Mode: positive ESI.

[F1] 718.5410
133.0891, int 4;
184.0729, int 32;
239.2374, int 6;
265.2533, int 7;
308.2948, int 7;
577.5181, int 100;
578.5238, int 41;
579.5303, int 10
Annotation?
The ion is C39H77NO8P+. Class: Glycerophospholipids. Confidence 1.00. RT = 791 s

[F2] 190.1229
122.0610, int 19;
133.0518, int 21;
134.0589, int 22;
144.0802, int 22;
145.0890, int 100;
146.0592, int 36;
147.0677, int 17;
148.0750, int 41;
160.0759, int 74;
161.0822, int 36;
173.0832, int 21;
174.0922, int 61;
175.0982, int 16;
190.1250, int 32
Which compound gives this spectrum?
C12H16NO+; most likely C12H15NO as [M+H]+. No structure assigned. Confidence 0.86. RT = 404 s.
Possible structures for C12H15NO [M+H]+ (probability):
- 2,2,4-trimethyl-1H-quinolin-6-ol, CC1=CC(C)(C)Nc2ccc(O)cc21: 17%
- 2,2,4-trimethyl-1H-quinolin-7-ol, CC1=CC(C)(C)Nc2cc(O)ccc21: 7%
- other: 76%

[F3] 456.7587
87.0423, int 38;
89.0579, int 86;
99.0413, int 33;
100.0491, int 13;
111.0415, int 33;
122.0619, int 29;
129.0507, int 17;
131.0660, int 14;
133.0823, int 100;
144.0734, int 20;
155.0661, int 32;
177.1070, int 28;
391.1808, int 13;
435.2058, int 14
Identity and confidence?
Unassigned. RT = 255 s

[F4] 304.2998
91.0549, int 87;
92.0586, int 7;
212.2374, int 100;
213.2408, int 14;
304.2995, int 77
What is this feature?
Benzododecinium, CCCCCCCCCCCC[N+](C)(C)Cc1ccccc1 or a close isomer (C21H38N, [M]+). Class: Benzene and substituted derivatives. Confidence 0.97. RT = 414 s.
Possible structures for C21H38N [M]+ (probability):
- Benzododecinium, CCCCCCCCCCCC[N+](C)(C)Cc1ccccc1: 97%
- other: 3%

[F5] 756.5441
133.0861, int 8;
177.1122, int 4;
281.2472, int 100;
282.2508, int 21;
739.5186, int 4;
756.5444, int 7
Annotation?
C38H78NO13+; most likely C38H74O13 as [M+NH4]+. No structure assigned. Confidence 0.93. RT = 497 s.
Possible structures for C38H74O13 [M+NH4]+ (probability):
- CCCCCCC=CCCCCCCCC(=O)OCCOCCOCCOCCOCCOCCOCCOCCOCCOCCOCCO (in silico): 10%
- CCCCCCC(O)CC=CCCCCCCCC(=O)OCCOCCOCCOCCOCCOCCOCCOCCOCCOCCO (in silico): 3%
- other: 87%

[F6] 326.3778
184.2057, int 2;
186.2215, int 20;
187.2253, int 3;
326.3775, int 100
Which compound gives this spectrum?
Didecyl-dimethylammonium, CCCCCCCCCC[N+](C)(C)CCCCCCCCCC or a close isomer (C22H48N, [M]+). Class: Organonitrogen compounds. Confidence 0.96. RT = 475 s.
Possible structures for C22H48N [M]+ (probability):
- Didecyl-dimethylammonium, CCCCCCCCCC[N+](C)(C)CCCCCCCCCC: 96%
- other: 4%

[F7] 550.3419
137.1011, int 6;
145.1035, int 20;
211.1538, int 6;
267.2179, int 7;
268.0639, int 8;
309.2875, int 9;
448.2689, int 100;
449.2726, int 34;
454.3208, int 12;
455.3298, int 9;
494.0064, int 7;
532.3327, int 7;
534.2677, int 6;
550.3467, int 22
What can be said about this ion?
Level 4: C29H40FN9O | [M+H]+. RT = 646 s

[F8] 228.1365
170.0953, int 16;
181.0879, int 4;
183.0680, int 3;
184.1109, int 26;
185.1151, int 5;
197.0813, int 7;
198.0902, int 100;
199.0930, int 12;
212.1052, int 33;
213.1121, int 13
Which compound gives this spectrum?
The ion is C15H18NO+. Confidence 0.98. RT = 365 s

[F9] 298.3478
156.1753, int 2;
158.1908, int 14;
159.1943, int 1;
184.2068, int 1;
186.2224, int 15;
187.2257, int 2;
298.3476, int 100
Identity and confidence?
The ion is C20H44N+. Class: Organonitrogen compounds. Confidence 1.00. RT = 439 s

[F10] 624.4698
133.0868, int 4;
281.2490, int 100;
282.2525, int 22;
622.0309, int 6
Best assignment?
C32H66NO10+; most likely C32H62O10 as [M+NH4]+. No structure assigned. Class: Fatty Acyls. Confidence 0.98. RT = 502 s.
Possible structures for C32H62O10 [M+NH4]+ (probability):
- CCCCCCC=CCCCCCCCC(=O)OCCOCCOCCOCCOCCOCCOCCOCCO (in silico): 18%
- other: 82%

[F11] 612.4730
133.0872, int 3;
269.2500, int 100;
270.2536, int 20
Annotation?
C31H66NO10+; most likely C31H62O10 as [M+NH4]+. No structure assigned. Class: Fatty Acyls. Confidence 0.97. RT = 507 s.
Possible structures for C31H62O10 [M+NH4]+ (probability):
- CCCCCCCCCCCCCCC(=O)OCCOCCOCCOCCOCCOCCOCCOCCO (in silico): 17%
- CC(C)CCCCCCCCCCCC(=O)OCCOCCOCCOCCOCCOCCOCCOCCO (in silico): 3%
- other: 80%

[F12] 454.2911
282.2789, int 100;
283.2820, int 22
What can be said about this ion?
The ion is C21H45NO7P+. Class: Glycerophospholipids. Confidence 0.97. RT = 402 s.
Possible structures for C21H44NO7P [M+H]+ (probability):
- GPNAE 16:0, CCCCCCCCCCCCCCCC(=O)NCCOP(=O)(O)OCC(O)CO: 18%
- other: 82%

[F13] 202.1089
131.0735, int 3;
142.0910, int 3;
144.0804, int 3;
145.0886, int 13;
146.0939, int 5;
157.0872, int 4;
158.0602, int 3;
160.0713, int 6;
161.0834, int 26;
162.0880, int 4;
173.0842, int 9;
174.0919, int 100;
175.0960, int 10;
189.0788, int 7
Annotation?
Formula only (level 4): ion C10H12N5+; adduct uncertain. RT = 292 s

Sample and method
Source given for the study: food metagenome
Acquired on: maXis
Extract: ethanol
Method: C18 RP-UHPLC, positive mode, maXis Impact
Study: GFOP - Food - Plate8 normalLQ
Tags: Global FoodOmics, GFOP, food, beverage, liquid, metabolome
Accession: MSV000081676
